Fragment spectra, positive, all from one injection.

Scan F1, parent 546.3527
81.070 (2), 86.097 (20, C5H12N+), 88.040 (4), 104.107 (100, C5H14NO+), 105.110 (3), 146.982 (28, C2H5NaO4P+), 184.073 (25), 185.077 (4), 244.227 (7), 341.305 (15, C21H41O3+), 487.279 (77, C23H45NaO7P+ (loss of C3H9N)), 488.283 (12)
What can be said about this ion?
C26H54NO7P, seen as [M+Na]+: LPC 18:0. The spectrum gives chain length, not branching or attachment site. Class: lysophosphatidylcholine. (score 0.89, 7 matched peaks). Observed at 13.9 min. Collision energy 30.

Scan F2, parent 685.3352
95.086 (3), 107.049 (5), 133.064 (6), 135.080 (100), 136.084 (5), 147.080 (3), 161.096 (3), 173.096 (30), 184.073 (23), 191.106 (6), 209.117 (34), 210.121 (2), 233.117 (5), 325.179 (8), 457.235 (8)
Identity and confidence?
No annotation. Observed at 13.8 min. Collision energy 30.

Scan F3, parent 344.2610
57.071 (38, C4H9+), 69.070 (28, C5H9+), 71.086 (29, C5H11+), 73.029 (24, C3H5O2+), 81.070 (48, C6H9+), 83.086 (41, C6H11+), 85.102 (26, C6H13+), 87.027 (27, C4H7S+), 95.086 (48, C7H11+), 97.101 (38, C7H13+), 109.101 (30, C8H13+), 116.071 (22, C5H10NO2+), 123.117 (24, C9H15+), 184.073 (22), 240.268 (100, C16H34N+), 284.266 (25), 298.252 (40), 344.264 (82, C19H38NO2S+ (precursor))
Annotation?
Likely formula C19H37NO2S ([M+H]+, ion C19H38NO2S+). Likely class: Carboxylic acids and derivatives. Observed at 13.9 min. Collision energy 30.
Ranked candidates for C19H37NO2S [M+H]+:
  CCCCCCCCCCCCCCCC1NC(C(=O)O)CS1 (in silico), p=21%
  not listed, p=79%

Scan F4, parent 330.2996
57.071 (48, C4H9+), 67.055 (5, C5H7+), 69.071 (8, C5H9+), 71.086 (48, C5H11+), 74.061 (56, C3H8NO+), 81.070 (15, C6H9+), 83.086 (11, C6H11+), 85.102 (34, C6H13+), 88.076 (10, C4H10NO+), 95.086 (20, C7H11+), 97.102 (8, C7H13+), 102.055 (8, C4H8NO2+), 109.101 (14, C8H13+), 120.066 (83, C4H10NO3+), 123.117 (7, C9H15+), 284.295 (19, C18H38NO+ (loss of CH2O2)), 313.273 (9), 330.300 (100, C19H40NO3+ (precursor))
Annotation?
Likely formula C19H39NO3 ([M+H]+, ion C19H40NO3+). Likely class: Carboxylic acids and derivatives. Observed at 13.9 min. Collision energy 30.

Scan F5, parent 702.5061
57.071 (14, C4H9+), 67.055 (16, C5H7+), 69.070 (14, C5H9+), 71.086 (15, C5H11+), 81.070 (31, C6H9+), 83.086 (14, C6H11+), 85.102 (10, C6H13+), 86.097 (6, C5H12N+), 95.086 (33, C7H11+), 97.101 (8, C7H13+), 107.086 (7, C8H11+), 109.101 (22, C8H13+), 121.101 (8, C9H13+), 123.117 (16, C9H15+), 184.073 (100, C5H15NO4P+), 225.221 (7, C15H29O+), 561.489 (41, C36H65O4+), 562.490 (6)
What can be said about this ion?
Composition C38H73NO8P+; not identified further. Likely class: Glycerophospholipids. Observed at 13.8 min. Collision energy 30.

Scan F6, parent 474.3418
62.061 (7, C2H8NO+), 72.045 (19, C3H6NO+), 86.097 (3), 118.050 (100, C4H8NO3+), 184.073 (21, C9H12O4+•), 431.214 (4)
Which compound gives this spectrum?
The ion is best explained as C25H48NO7+. Observed at 13.9 min. Collision energy 30.

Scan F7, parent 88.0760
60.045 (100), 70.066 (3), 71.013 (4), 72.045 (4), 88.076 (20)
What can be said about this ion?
No confident match or formula. Observed at 14.0 min. Collision energy 30.

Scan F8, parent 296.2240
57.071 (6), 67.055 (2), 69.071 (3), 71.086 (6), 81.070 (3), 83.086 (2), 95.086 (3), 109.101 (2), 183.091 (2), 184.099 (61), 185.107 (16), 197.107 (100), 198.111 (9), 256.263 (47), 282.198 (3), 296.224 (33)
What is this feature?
Not annotated. Observed at 13.8 min. Collision energy 30.

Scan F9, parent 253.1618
57.071 (35, C4H9+), 69.071 (61, C5H9+), 81.070 (46, C6H9+), 83.086 (31, C6H11+), 95.086 (55, C7H11+), 105.070 (23, C8H9+), 107.086 (51, C8H11+), 109.101 (46, C8H13+), 119.086 (35, C9H11+), 121.101 (53, C9H13+), 133.102 (39, C10H13+), 135.117 (50, C10H15+), 147.117 (77, C11H15+), 149.132 (25, C11H17+), 161.133 (28, C12H17+ (loss of C3H8OS)), 203.179 (72, C15H23+ (loss of H2OS)), 235.151 (35), 253.162 (100, C15H25OS+ (precursor))
Identity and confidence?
Best ion formula, uncertain: C15H25OS+. Observed at 13.9 min. Collision energy 30.

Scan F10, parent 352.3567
57.071 (1), 58.066 (29, C3H8N+), 59.074 (6), 60.082 (3, C3H10N+), 67.055 (1), 69.070 (1), 71.086 (1), 81.070 (1, C6H9+), 83.086 (1), 93.070 (1), 95.086 (1, C7H11+), 97.101 (1), 107.086 (1), 109.101 (1), 121.101 (1), 135.116 (1), 312.326 (1), 352.357 (100, C23H46NO+ (precursor))
Best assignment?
Composition C23H46NO+; not identified further. Observed at 13.9 min. Collision energy 30.
Ranked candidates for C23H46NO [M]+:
  CCCCCCCCC=CCCCCCCCCC(=O)C[N+](C)(C)C (in silico), p=8%
  trimethyl-[(Z)-3-oxoicos-11-en-2-yl]azanium, CCCCCCCCC=CCCCCCCCC(=O)C(C)[N+](C)(C)C, p=4%
  not listed, p=88%

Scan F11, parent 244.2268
57.071 (11, C4H9+), 62.061 (100, C2H8NO+), 71.086 (6, C5H11+), 81.071 (3), 83.086 (3), 85.102 (7, C6H13+), 86.097 (3), 95.086 (6, C7H11+), 109.102 (3), 112.051 (4), 183.173 (2), 189.055 (3), 202.217 (3), 226.181 (3), 226.218 (3), 227.200 (11, C14H27O2+ (loss of NH3)), 244.227 (3, C14H30NO2+ (precursor))
Best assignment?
N-lauroylethanolamine, CCCCCCCCCCCC(=O)NCCO or a close isomer (C14H29NO2, [M+H]+). Likely class: Organonitrogen compounds. Observed at 13.9 min. Collision energy 30.
Ranked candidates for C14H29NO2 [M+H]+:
  N-lauroylethanolamine, CCCCCCCCCCCC(=O)NCCO, p=92%
  not listed, p=8%

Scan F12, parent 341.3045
57.034 (27, C3H5O+), 57.071 (94, C4H9+), 67.055 (12, C5H7+), 69.070 (22, C5H9+), 71.086 (85, C5H11+), 81.070 (30, C6H9+), 83.086 (27, C6H11+), 85.102 (56, C6H13+), 95.086 (47, C7H11+), 97.101 (19, C7H13+), 109.101 (28, C8H13+), 111.117 (12, C8H15+), 197.107 (12), 228.126 (34), 283.263 (100, C18H35O2+ (loss of C3H6O)), 301.140 (15), 309.233 (12), 341.304 (65, C21H41O3+ (precursor))
Which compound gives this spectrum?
Composition C21H41O3+; not identified further. Likely class: Glycerolipids. May be an in-source fragment. Observed at 13.8 min. Collision energy 30.

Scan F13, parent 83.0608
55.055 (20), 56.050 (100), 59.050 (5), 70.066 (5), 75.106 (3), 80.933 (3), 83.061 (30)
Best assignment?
Unknown. Observed at 14.0 min. Collision energy 30.

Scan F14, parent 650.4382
86.097 (6, C5H12N+), 184.073 (100, C5H15NO4P+), 185.077 (2)
What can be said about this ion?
Composition C33H65NO9P+; not identified further. Likely class: Glycerophospholipids. Observed at 14.0 min. Collision energy 30.

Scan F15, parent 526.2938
62.061 (100, C2H8NO+), 67.055 (43, C5H7+), 79.055 (35, C6H7+), 81.070 (35, C6H9+), 91.055 (35, C7H7+), 93.070 (48, C7H9+), 95.086 (32, C7H11+), 104.107 (68, C5H14NO+), 105.070 (32, C8H9+), 107.086 (31, C8H11+), 119.086 (29, C9H11+), 131.086 (28, C10H11+), 133.101 (21, C10H13+), 145.101 (24, C11H13+), 184.073 (89, C5H15NO4P+), 185.077 (26), 341.304 (28), 385.273 (54)
What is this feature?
Composition C27H45NO7P+; not identified further. Likely class: Glycerophospholipids. Observed at 14.0 min. Collision energy 30.

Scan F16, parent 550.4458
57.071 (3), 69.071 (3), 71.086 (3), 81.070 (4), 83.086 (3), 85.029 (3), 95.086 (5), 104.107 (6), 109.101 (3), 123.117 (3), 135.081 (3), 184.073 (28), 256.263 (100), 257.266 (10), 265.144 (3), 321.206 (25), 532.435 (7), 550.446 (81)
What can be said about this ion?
No confident match or formula. Observed at 13.8 min. Collision energy 30.

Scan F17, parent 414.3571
60.081 (12, C3H10N+), 85.029 (100, C4H5O2+), 86.032 (2), 119.086 (72, C9H11+), 144.102 (3), 171.138 (6, C10H19O2+), 253.252 (2), 270.279 (3), 355.284 (5), 414.356 (20, C24H48NO4+ (precursor))
Identity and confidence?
Lipid: CAR 17:0 (C24H47NO4, [M+H]+). Branching and the place of the chain on the backbone are not determined. Observed at 13.8 min. Collision energy 30.

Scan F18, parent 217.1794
55.055 (6, C4H7+), 69.071 (99, C5H9+), 71.050 (17, C4H7O+), 72.081 (6), 74.097 (14), 81.070 (6, C6H9+), 86.097 (6), 111.117 (100, C8H15+), 135.927 (6), 151.941 (5), 153.937 (83), 159.117 (4), 161.096 (7), 171.117 (5), 171.947 (29), 175.131 (32), 176.953 (21), 200.128 (23)
What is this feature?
Likely formula C12H24O3 ([M+H]+, ion C12H25O3+). Observed at 14.0 min. Collision energy 30.

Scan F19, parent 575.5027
55.055 (19, C4H7+), 57.071 (68, C4H9+), 67.055 (62, C5H7+), 69.071 (38, C5H9+), 71.086 (57, C5H11+), 79.055 (11, C6H7+), 81.070 (90, C6H9+), 83.086 (51, C6H11+), 85.102 (41, C6H13+), 93.070 (20, C7H9+), 95.086 (100, C7H11+), 97.101 (34, C7H13+), 107.086 (16, C8H11+), 109.101 (50, C8H13+), 121.101 (16, C9H13+), 123.117 (26, C9H15+), 135.117 (14, C10H15+), 184.073 (10, C9H12O4+•)
Which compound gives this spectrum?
Likely formula C37H68O5 ([M+H-H2O]+, ion C37H67O4+). Likely class: Glycerolipids. Observed at 13.9 min. Collision energy 30.

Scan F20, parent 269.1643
72.045 (20, C3H6NO+), 91.055 (100, C7H7+), 92.058 (4), 101.071 (5, C4H9N2O+), 136.112 (12, C9H14N+), 181.101 (9, C14H13+ (loss of C3H8N2O)), 228.232 (3)
Identity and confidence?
Likely formula C17H20N2O ([M+H]+, ion C17H21N2O+). Likely class: Benzene and substituted derivatives. Observed at 13.8 min. Collision energy 30.
Ranked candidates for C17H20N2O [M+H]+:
  1,1-dibenzyl-3,3-dimethylurea, CN(C)C(=O)N(Cc1ccccc1)Cc1ccccc1, p=48%
  not listed, p=52%

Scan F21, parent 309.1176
55.055 (4), 57.071 (4, C4H9+), 69.071 (8, C5H9+), 71.050 (44, C4H7O+), 72.045 (8), 81.070 (12, C6H9+), 83.049 (6, C5H7O+), 85.029 (100, C4H5O2+), 95.086 (15, C7H11+), 97.102 (8, C7H13+), 99.081 (4, C6H11O+), 109.101 (8, C8H13+), 111.044 (4), 121.101 (4, C9H13+), 123.024 (25), 127.039 (4), 129.055 (28, C6H9O3+), 291.197 (4)
Best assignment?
Composition C12H21O9+; not identified further. Observed at 13.8 min. Collision energy 30.
Ranked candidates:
  CC1OC(OC2C3COC(O3)C(O)C2O)C(O)C(O)C1O as [M+H]+ (in silico), p=5%
  Robinose, CC1OC(OCC2OC(O)C(O)C(O)C2O)C(O)C(O)C1O as [M+H-H2O]+, p=4%
  Neohesperidose, CC1OC(OC2C(O)OC(CO)C(O)C2O)C(O)C(O)C1O as [M+H-H2O]+, p=4%
  not listed, p=87%

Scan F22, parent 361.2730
55.055 (26, C4H7+), 57.071 (29, C4H9+), 67.055 (82, C5H7+), 69.070 (49, C5H9+), 79.055 (74, C6H7+), 81.070 (100, C6H9+), 83.086 (27, C6H11+), 91.054 (57, C7H7+), 93.070 (61, C7H9+), 95.086 (93, C7H11+), 105.070 (48, C8H9+), 107.086 (40, C8H11+), 109.101 (31, C8H13+), 119.086 (60, C9H11+), 121.101 (45, C9H13+), 126.022 (56), 129.055 (27, C6H9O3+), 133.101 (32, C10H13+)
Best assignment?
Composition C23H37O3+; not identified further. Observed at 13.9 min. Collision energy 30.

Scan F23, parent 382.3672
55.055 (11, C4H7+), 57.071 (3), 62.061 (100, C2H8NO+), 71.086 (3), 81.070 (3), 83.086 (19, C6H11+), 95.086 (4, C7H11+), 109.101 (7, C8H13+), 184.073 (4), 283.263 (76, C18H35O2+ (loss of C6H13N)), 284.268 (8), 300.289 (25), 308.900 (4), 336.895 (4), 382.367 (4, C24H48NO2+ (precursor))
Annotation?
Fragments are those of a N-acylethanolamine. Mass fits NAE 22:1, C24H47NO2, as [M+H]+. The chain is known only by its carbons and double bonds. Observed at 14.0 min. Collision energy 30.

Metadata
Organism: Mus musculus
Instrument: Thermo Q Exactive Orbitrap
Sample metadata: method: positive mode; material: kidney; strain: C57BL/6; time: day 21 after surgery; treatment: unilateral ischemia-reperfusion (UIR); surgery: UIR
Data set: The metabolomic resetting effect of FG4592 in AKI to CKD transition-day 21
